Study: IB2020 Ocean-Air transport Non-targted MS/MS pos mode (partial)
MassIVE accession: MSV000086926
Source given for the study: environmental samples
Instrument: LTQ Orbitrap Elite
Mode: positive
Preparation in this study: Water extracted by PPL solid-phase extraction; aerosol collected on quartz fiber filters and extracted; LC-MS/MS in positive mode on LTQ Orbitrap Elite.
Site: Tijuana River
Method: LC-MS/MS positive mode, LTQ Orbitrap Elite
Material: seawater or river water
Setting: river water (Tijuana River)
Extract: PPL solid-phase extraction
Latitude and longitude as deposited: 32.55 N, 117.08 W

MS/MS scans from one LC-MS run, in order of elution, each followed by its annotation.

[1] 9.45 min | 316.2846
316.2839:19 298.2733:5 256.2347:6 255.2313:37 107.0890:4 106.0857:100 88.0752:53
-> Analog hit: Lauryl diethanolamide | CCCCCCCCCCCC(=O)N(CCO)CCO | [M+H]+ | delta +28.0313 | +C2H4. That gives C18H37NO3 ([M+H]+). Probably C2H4 more (chain two carbons longer, or two methyls); the site is not known. The formula is firmer than the structure.
Peak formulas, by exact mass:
- 88.0752 C4H10NO+
- 106.0857 C4H12NO2+
- 255.2313 C16H31O2+ (C2H7NO lost)
- 298.2733 C18H36NO2+ (H2O lost)
- 316.2839 precursor

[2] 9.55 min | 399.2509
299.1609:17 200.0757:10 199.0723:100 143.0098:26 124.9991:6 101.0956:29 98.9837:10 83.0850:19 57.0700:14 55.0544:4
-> [M+H]+ of Tri(butoxyethyl)phosphate (C18H39O7P); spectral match. C(C)CCOCCOP(=O)(OCCOCCCC)OCCOCCCC.
Peak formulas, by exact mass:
- 57.0700 C4H9+
- 83.0850 C6H11+
- 98.9837 H4O4P+
- 101.0956 C6H13O+
- 124.9991 C2H6O4P+
- 143.0098 C2H8O5P+
- 199.0723 C6H16O5P+
- 299.1609 C12H28O6P+

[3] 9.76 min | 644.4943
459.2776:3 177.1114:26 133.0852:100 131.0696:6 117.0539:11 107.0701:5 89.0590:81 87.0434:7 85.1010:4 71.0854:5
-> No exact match. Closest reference: Polidocanol, CCCCCCCCCCCCOCCOCCOCCOCCOCCOCCOCCOCCOCCO ([M+NH4]+ 600.4681), shifted by +44.0262 (+C2H4O). Likely C32H66O11, observed as [M+NH4]+. The formula is firmer than the structure.
Peak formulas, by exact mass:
- 71.0854 C5H11+
- 85.1010 C6H13+
- 87.0434 C4H7O2+
- 89.0590 C4H9O2+
- 107.0701 C4H11O3+
- 131.0696 C6H11O3+
- 133.0852 C6H13O3+
- 177.1114 C8H17O4+
- 459.2776 C20H43O11+

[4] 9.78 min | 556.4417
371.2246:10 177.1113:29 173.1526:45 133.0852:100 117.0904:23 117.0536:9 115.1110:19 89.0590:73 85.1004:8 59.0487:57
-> C28H62NO9+; most likely C28H58O9 as [M+NH4]+. No structure assigned. Class: Organooxygen compounds.
Possible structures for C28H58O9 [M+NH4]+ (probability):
- CCCCOCC(C)OCC(C)OCC(C)OCC(C)OCC(C)OCC(C)OCC(C)OCC(C)O: 0.49
- CCCCOC(C)COC(C)COC(C)COC(C)COC(C)COC(C)COC(C)COC(C)CO: 0.08
- none of these: 0.43
Peak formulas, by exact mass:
- 59.0487 C3H7O+
- 85.1004 C6H13+
- 89.0590 C4H9O2+
- 115.1110 C7H15O+
- 117.0536 C5H9O3+
- 117.0904 C6H13O2+
- 133.0852 C6H13O3+
- 173.1526 C10H21O2+
- 177.1113 C8H17O4+

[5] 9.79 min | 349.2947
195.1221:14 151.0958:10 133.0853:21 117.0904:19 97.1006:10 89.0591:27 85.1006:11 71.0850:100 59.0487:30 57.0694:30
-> C19H41O5+; most likely C19H40O5 as [M+H]+. No structure assigned. Class: Organooxygen compounds.
Peak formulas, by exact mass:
- 57.0694 C4H9+
- 59.0487 C3H7O+
- 71.0850 C5H11+
- 85.1006 C6H13+
- 97.1006 C7H13+
- 117.0904 C6H13O2+
- 151.0958 C6H15O4+
- 195.1221 C8H19O5+

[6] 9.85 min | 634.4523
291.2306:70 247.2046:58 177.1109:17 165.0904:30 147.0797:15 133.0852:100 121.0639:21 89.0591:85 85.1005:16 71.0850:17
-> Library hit: Nonoxynol-9; C33H60O10; [M+NH4]+; C(COCCOCCOCCOCCOCCOCCO)OCCOCCOc1ccc(CCCCCCCCC)cc1.
Peak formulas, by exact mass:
- 71.0850 C5H11+
- 85.1005 C6H13+
- 89.0591 C4H9O2+
- 121.0639 C8H9O+
- 133.0852 C6H13O3+
- 147.0797 C10H11O+
- 165.0904 C10H13O2+
- 177.1109 C8H17O4+
- 247.2046 C17H27O+
- 291.2306 C19H31O2+

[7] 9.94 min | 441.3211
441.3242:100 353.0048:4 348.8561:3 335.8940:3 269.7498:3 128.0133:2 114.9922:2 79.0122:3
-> Unknown.

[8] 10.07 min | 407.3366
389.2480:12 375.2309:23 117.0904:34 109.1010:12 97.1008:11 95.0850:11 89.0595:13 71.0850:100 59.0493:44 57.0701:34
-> C22H47O6+; most likely C22H46O6 as [M+H]+. No structure assigned. Class: Organooxygen compounds.
Peak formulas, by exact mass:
- 57.0701 C4H9+
- 59.0493 C3H7O+
- 71.0850 C5H11+
- 95.0850 C7H11+
- 97.1008 C7H13+
- 109.1010 C8H13+
- 117.0904 C6H13O2+

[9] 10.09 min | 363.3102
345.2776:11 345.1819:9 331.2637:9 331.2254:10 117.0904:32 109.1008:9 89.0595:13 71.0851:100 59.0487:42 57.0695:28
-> C20H43O5+; most likely C20H42O5 as [M+H]+. No structure assigned.
Possible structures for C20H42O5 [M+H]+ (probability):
- CCCCC(CC)COCC(C)OCC(C)OCC(C)OCC(C)O: 0.16
- CCCCCCCCOCC(C)OCC(C)OCC(C)OCC(C)O: 0.14
- 3,6,9,12-Tetraoxatetracosan-1-ol, CCCCCCCCCCCCOCCOCCOCCOCCO: 0.07
- 2-[2-[2-(2-octoxypropoxy)propoxy]propoxy]propan-1-ol, CCCCCCCCOC(C)COC(C)COC(C)COC(C)CO: 0.04
- CCCCC(CC)COC(C)COC(C)COC(C)COC(C)CO: 0.03
- none of these: 0.56
Peak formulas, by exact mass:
- 57.0695 C4H9+
- 59.0487 C3H7O+
- 71.0851 C5H11+
- 109.1008 C8H13+
- 117.0904 C6H13O2+

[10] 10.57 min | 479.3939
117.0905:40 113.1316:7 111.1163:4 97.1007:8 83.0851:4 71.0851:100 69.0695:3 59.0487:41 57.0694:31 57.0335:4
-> The ion is C26H55O7+.
Peak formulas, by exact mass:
- 57.0694 C4H9+
- 59.0487 C3H7O+
- 71.0851 C5H11+
- 83.0851 C6H11+
- 97.1007 C7H13+
- 113.1316 C8H17+
- 117.0905 C6H13O2+

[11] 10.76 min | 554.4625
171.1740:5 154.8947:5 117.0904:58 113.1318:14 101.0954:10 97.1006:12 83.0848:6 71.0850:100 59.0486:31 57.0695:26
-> C29H64NO8+; most likely C29H60O8 as [M+NH4]+. No structure assigned.
Possible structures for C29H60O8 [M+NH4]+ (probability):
- CCCCCCCCOCC(C)OCC(C)OCC(C)OCC(C)OCC(C)OCC(C)OCC(C)O (in silico): 0.14
- CCCCC(CC)COCC(C)OCC(C)OCC(C)OCC(C)OCC(C)OCC(C)OCC(C)O (in silico): 0.06
- none of these: 0.80
Peak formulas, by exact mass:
- 57.0695 C4H9+
- 59.0486 C3H7O+
- 71.0850 C5H11+
- 83.0848 C6H11+
- 97.1006 C7H13+
- 101.0954 C6H13O+
- 113.1318 C8H17+
- 117.0904 C6H13O2+
- 171.1740 C11H23O+

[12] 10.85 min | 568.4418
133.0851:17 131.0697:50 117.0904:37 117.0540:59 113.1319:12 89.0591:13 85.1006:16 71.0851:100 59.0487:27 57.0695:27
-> C29H62NO9+; most likely C29H58O9 as [M+NH4]+. No structure assigned.
Peak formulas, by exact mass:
- 57.0695 C4H9+
- 59.0487 C3H7O+
- 71.0851 C5H11+
- 85.1006 C6H13+
- 89.0591 C4H9O2+
- 113.1319 C8H17+
- 117.0540 C5H9O3+
- 117.0904 C6H13O2+
- 131.0697 C6H11O3+
- 133.0851 C6H13O3+

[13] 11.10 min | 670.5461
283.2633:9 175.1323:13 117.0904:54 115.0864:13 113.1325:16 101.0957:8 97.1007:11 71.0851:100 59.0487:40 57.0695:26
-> C35H76NO10+; most likely C35H72O10 as [M+NH4]+. No structure assigned.
Possible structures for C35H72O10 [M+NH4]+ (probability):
- CCCCCCCCOCC(C)OCC(C)OCC(C)OCC(C)OCC(C)OCC(C)OCC(C)OCC(C)OCC(C)O (in silico): 0.13
- none of these: 0.87
Peak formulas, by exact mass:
- 57.0695 C4H9+
- 59.0487 C3H7O+
- 71.0851 C5H11+
- 97.1007 C7H13+
- 101.0957 C6H13O+
- 113.1325 C8H17+
- 117.0904 C6H13O2+
- 175.1323 C9H19O3+

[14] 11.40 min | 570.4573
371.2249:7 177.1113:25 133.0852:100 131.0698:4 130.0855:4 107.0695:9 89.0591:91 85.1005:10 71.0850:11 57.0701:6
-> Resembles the [M+NH4]+ spectrum of Polidocanol (CCCCCCCCCCCCOCCOCCOCCOCCOCCOCCOCCOCCOCCO, m/z 600.4681); the precursor differs by -CH2O. Likely C29H60O9, observed as [M+NH4]+. The formula is firmer than the structure.
Peak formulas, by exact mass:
- 57.0701 C4H9+
- 71.0850 C5H11+
- 85.1005 C6H13+
- 89.0591 C4H9O2+
- 107.0695 C4H11O3+
- 131.0698 C6H11O3+
- 133.0852 C6H13O3+
- 177.1113 C8H17O4+

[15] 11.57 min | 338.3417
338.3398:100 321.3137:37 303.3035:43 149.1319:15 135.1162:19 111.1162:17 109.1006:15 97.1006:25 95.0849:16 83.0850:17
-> FA 22:1 amide, C22H43NO, [M+H]+ (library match). The chain is known only by its carbons and double bonds.
Peak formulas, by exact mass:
- 83.0850 C6H11+
- 95.0849 C7H11+
- 97.1006 C7H13+
- 109.1006 C8H13+
- 111.1162 C8H15+
- 135.1162 C10H15+
- 149.1319 C11H17+
- 303.3035 C22H39+ (H2O + NH3 lost)
- 321.3137 C22H41O+ (NH3 lost)
- 338.3398 precursor

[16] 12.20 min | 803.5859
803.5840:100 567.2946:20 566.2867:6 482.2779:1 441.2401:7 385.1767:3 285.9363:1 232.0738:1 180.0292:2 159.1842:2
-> Unassigned.

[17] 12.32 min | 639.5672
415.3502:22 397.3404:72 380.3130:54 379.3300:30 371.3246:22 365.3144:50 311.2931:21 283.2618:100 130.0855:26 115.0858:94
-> The ion is C38H75N2O5+.
Peak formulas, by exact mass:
- 115.0858 C5H11N2O+
- 130.0855 C6H12NO2+
- 283.2618 C18H35O2+
- 311.2931 C20H39O2+
- 365.3144 C22H41N2O2+
- 371.3246 C21H43N2O3+
- 379.3300 C23H43N2O2+
- 397.3404 C23H45N2O3+
- 415.3502 C23H47N2O4+

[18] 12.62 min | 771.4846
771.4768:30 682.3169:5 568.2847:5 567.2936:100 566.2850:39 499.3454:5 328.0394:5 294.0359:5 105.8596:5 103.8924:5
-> Not annotated.

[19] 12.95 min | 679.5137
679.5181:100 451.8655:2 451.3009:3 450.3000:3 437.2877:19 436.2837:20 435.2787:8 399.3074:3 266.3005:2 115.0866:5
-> Unassigned.

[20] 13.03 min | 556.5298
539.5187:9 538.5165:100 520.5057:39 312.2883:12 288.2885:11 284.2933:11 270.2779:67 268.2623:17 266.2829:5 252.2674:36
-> C34H70NO4+; most likely C34H69NO4 as [M+H]+. No structure assigned. Class: Sphingolipids.
Peak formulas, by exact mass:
- 252.2674 C17H34N+
- 266.2829 C18H36N+
- 268.2623 C17H34NO+
- 270.2779 C17H36NO+
- 284.2933 C18H38NO+
- 288.2885 C17H38NO2+
- 312.2883 C19H38NO2+
- 520.5057 C34H66NO2+ (2 H2O lost)
- 538.5165 C34H68NO3+ (H2O lost)

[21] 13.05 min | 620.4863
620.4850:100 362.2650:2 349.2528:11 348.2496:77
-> No annotation.

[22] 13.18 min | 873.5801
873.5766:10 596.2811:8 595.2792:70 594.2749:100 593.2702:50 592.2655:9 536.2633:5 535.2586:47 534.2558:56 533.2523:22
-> Unassigned.

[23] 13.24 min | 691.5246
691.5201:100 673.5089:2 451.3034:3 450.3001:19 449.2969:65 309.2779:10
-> C38H72N2NaO7+; most likely C38H72N2O7 as [M+Na]+. No structure assigned.
Possible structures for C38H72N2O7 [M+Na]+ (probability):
- CC(C)CCCCCCCCCCCC(=O)OC(CCCCCCCCCCCC(C)C)CC(=O)NCCC(=O)NC(CO)C(=O)O: 0.10
- COC(=O)C(CO)NC(=O)CNC(=O)CC(CCCCCCCCCCCC(C)C)OC(=O)CCCCCCCCCCCC(C)C (in silico): 0.10
- CC(C)CCCCCCCCCCCC(=O)OC(CCCCCCCCCCCC(C)C)CC(=O)NCC(=O)NC(C(=O)O)C(C)O: 0.04
- CC(C)CCCCCCCCCCCCC(CC(=O)NCC(=O)NC(CO)C(=O)O)OC(=O)CCCCCCCCCCCC(C)C (in silico): 0.03
- none of these: 0.73
Peak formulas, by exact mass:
- 309.2779 C20H37O2+
- 449.2969 C23H42N2NaO5+
- 691.5201 precursor

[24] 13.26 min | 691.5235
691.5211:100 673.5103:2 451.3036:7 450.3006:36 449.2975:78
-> C38H72N2NaO7+; most likely C38H72N2O7 as [M+Na]+. No structure assigned.
Possible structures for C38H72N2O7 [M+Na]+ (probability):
- CC(C)CCCCCCCCCCCC(=O)OC(CCCCCCCCCCCC(C)C)CC(=O)NCCC(=O)NC(CO)C(=O)O: 0.10
- COC(=O)C(CO)NC(=O)CNC(=O)CC(CCCCCCCCCCCC(C)C)OC(=O)CCCCCCCCCCCC(C)C (in silico): 0.10
- CC(C)CCCCCCCCCCCC(=O)OC(CCCCCCCCCCCC(C)C)CC(=O)NCC(=O)NC(C(=O)O)C(C)O: 0.04
- CC(C)CCCCCCCCCCCCC(CC(=O)NCC(=O)NC(CO)C(=O)O)OC(=O)CCCCCCCCCCCC(C)C (in silico): 0.03
- none of these: 0.73
Peak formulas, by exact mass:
- 449.2975 C23H42N2NaO5+
- 691.5211 precursor

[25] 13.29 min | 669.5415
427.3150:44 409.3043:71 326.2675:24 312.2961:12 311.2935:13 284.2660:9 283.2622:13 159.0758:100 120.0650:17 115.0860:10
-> C38H73N2O7+; most likely C38H72N2O7 as [M+H]+. No structure assigned. Class: Carboxylic acids and derivatives.
Possible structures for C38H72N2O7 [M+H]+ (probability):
- CC(C)CCCCCCCCCCCC(=O)OC(CCCCCCCCCCCC(C)C)CC(=O)NCC(=O)NC(C(=O)O)C(C)O: 0.30
- none of these: 0.70
Peak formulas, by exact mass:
- 115.0860 C5H11N2O+
- 120.0650 C4H10NO3+
- 159.0758 C6H11N2O3+
- 283.2622 C18H35O2+
- 311.2935 C20H39O2+
- 326.2675 C19H36NO3+
- 409.3043 C23H41N2O4+
- 427.3150 C23H43N2O5+

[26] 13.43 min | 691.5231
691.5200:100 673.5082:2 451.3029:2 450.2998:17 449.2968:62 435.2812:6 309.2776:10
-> C38H72N2NaO7+; most likely C38H72N2O7 as [M+Na]+. No structure assigned.
Possible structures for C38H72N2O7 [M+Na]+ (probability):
- CC(C)CCCCCCCCCCCC(=O)OC(CCCCCCCCCCCC(C)C)CC(=O)NCCC(=O)NC(CO)C(=O)O: 0.10
- COC(=O)C(CO)NC(=O)CNC(=O)CC(CCCCCCCCCCCC(C)C)OC(=O)CCCCCCCCCCCC(C)C (in silico): 0.10
- CC(C)CCCCCCCCCCCC(=O)OC(CCCCCCCCCCCC(C)C)CC(=O)NCC(=O)NC(C(=O)O)C(C)O: 0.04
- CC(C)CCCCCCCCCCCCC(CC(=O)NCC(=O)NC(CO)C(=O)O)OC(=O)CCCCCCCCCCCC(C)C (in silico): 0.03
- none of these: 0.73
Peak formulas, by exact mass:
- 309.2776 C20H37O2+
- 435.2812 C22H40N2NaO5+
- 449.2968 C23H42N2NaO5+
- 691.5200 precursor

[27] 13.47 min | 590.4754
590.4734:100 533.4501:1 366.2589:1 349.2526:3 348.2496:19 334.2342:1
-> C34H65NNaO5+; most likely C34H65NO5 as [M+Na]+. No structure assigned. Class: Carboxylic acids and derivatives.
Possible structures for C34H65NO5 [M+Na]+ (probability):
- CC(C)CCCCCCCCCCCC(=O)OC(CCCCCCCCCCCC(C)C)CC(=O)NCC(=O)O: 0.49
- NAGly 15:0/17:0, CCCCCCCCCCCCCCC(=O)OC(CCCCCCCC)CCCCCCCC(=O)NCC(=O)O: 0.16
- CCCCCCCCCCCCCCC(CC(=O)NCC(=O)O)OC(=O)CCCCCCCCCCCC(C)C: 0.05
- none of these: 0.30
Peak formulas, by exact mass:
- 348.2496 C19H35NNaO3+
- 366.2589 C19H37NNaO4+
- 533.4501 C32H62NaO4+ (C2H3NO lost)
- 590.4734 precursor

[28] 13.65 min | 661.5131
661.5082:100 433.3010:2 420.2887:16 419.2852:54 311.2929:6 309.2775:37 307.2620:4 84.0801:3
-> No confident match or formula.

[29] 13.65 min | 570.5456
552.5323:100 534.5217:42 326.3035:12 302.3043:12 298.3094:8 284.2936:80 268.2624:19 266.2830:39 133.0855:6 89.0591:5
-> C35H72NO4+; most likely C35H71NO4 as [M+H]+. No structure assigned.
Peak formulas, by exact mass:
- 266.2830 C18H36N+
- 268.2624 C17H34NO+
- 284.2936 C18H38NO+
- 298.3094 C19H40NO+
- 302.3043 C18H40NO2+
- 326.3035 C20H40NO2+
- 534.5217 C35H68NO2+ (2 H2O lost)
- 552.5323 C35H70NO3+ (H2O lost)

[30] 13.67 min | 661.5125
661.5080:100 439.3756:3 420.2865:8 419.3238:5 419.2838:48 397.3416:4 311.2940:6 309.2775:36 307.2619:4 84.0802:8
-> No confident match or formula.

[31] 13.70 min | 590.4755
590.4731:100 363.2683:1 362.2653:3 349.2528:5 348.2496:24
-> C34H65NNaO5+; most likely C34H65NO5 as [M+Na]+. No structure assigned.
Possible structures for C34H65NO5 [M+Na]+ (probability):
- CC(C)CCCCCCCCCCCC(=O)OC(CCCCCCCCCCCC(C)C)CC(=O)NCC(=O)O: 0.30
- NAGly 15:0/17:0, CCCCCCCCCCCCCCC(=O)OC(CCCCCCCC)CCCCCCCC(=O)NCC(=O)O: 0.19
- CCCCCCCCCCCCCCC(CC(=O)NCC(=O)O)OC(=O)CCCCCCCCCCCC(C)C: 0.06
- none of these: 0.45
Peak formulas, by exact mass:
- 348.2496 C19H35NNaO3+
- 362.2653 C20H37NNaO3+
- 590.4731 precursor

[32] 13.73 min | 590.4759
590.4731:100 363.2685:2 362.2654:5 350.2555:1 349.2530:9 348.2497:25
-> C34H65NNaO5+; most likely C34H65NO5 as [M+Na]+. No structure assigned.
Possible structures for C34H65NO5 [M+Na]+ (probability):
- CC(C)CCCCCCCCCCCC(=O)OC(CCCCCCCCCCCC(C)C)CC(=O)NCC(=O)O: 0.30
- NAGly 15:0/17:0, CCCCCCCCCCCCCCC(=O)OC(CCCCCCCC)CCCCCCCC(=O)NCC(=O)O: 0.19
- CCCCCCCCCCCCCCC(CC(=O)NCC(=O)O)OC(=O)CCCCCCCCCCCC(C)C: 0.06
- none of these: 0.45
Peak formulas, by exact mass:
- 348.2497 C19H35NNaO3+
- 362.2654 C20H37NNaO3+
- 590.4731 precursor

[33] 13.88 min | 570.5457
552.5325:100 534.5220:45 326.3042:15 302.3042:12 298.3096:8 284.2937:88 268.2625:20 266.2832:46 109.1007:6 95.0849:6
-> C35H72NO4+; most likely C35H71NO4 as [M+H]+. No structure assigned.
Peak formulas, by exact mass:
- 95.0849 C7H11+
- 109.1007 C8H13+
- 266.2832 C18H36N+
- 268.2625 C17H34NO+
- 284.2937 C18H38NO+
- 298.3096 C19H40NO+
- 302.3042 C18H40NO2+
- 326.3042 C20H40NO2+
- 534.5220 C35H68NO2+ (2 H2O lost)
- 552.5325 C35H70NO3+ (H2O lost)

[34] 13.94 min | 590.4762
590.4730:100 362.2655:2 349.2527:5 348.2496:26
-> C34H65NNaO5+; most likely C34H65NO5 as [M+Na]+. No structure assigned.
Possible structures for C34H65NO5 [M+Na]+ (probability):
- CC(C)CCCCCCCCCCCC(=O)OC(CCCCCCCCCCCC(C)C)CC(=O)NCC(=O)O: 0.30
- NAGly 15:0/17:0, CCCCCCCCCCCCCCC(=O)OC(CCCCCCCC)CCCCCCCC(=O)NCC(=O)O: 0.19
- CCCCCCCCCCCCCCC(CC(=O)NCC(=O)O)OC(=O)CCCCCCCCCCCC(C)C: 0.06
- none of these: 0.45
Peak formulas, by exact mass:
- 348.2496 C19H35NNaO3+
- 362.2655 C20H37NNaO3+
- 590.4730 precursor

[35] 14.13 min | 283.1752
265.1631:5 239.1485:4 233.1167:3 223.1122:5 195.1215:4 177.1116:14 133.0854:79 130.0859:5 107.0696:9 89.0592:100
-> C12H26O7, [M+H]+: Hexaethylene glycol or an isomer (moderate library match). OCCOCCOCCOCCOCCOCCO.
Peak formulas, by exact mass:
- 89.0592 C4H9O2+
- 133.0854 C6H13O3+
- 177.1116 C8H17O4+
- 195.1215 C8H19O5+ (C4H8O2 lost)
- 239.1485 C10H23O6+ (C2H4O lost)

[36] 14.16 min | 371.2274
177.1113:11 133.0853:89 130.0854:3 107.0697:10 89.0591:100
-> Octaethylene glycol, OCCOCCOCCOCCOCCOCCOCCOCCO or a close isomer (C16H34O9, [M+H]+).
Possible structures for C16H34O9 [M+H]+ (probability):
- Octaethylene glycol, OCCOCCOCCOCCOCCOCCOCCOCCO: 0.46
- none of these: 0.54
Peak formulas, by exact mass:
- 89.0591 C4H9O2+
- 107.0697 C4H11O3+
- 133.0853 C6H13O3+
- 177.1113 C8H17O4+

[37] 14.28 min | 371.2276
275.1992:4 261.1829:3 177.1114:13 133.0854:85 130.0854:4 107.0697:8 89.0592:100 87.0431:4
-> Octaethylene glycol, OCCOCCOCCOCCOCCOCCOCCOCCO or a close isomer (C16H34O9, [M+H]+). Class: Organooxygen compounds.
Possible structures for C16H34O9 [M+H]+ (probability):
- Octaethylene glycol, OCCOCCOCCOCCOCCOCCOCCOCCO: 0.46
- none of these: 0.54
Peak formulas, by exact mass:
- 89.0592 C4H9O2+
- 107.0697 C4H11O3+
- 133.0854 C6H13O3+
- 177.1114 C8H17O4+

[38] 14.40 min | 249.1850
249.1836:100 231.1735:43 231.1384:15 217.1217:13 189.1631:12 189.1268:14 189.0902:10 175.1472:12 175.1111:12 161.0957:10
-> The ion is C16H25O2+.
Peak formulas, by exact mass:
- 161.0957 C11H13O+ (C5H12O lost)
- 175.1111 C12H15O+ (C4H10O lost)
- 175.1472 C13H19+ (C3H6O2 lost)
- 189.1268 C13H17O+ (C3H8O lost)
- 189.1631 C14H21+ (C2H4O2 lost)
- 231.1735 C16H23O+ (H2O lost)
- 249.1836 precursor
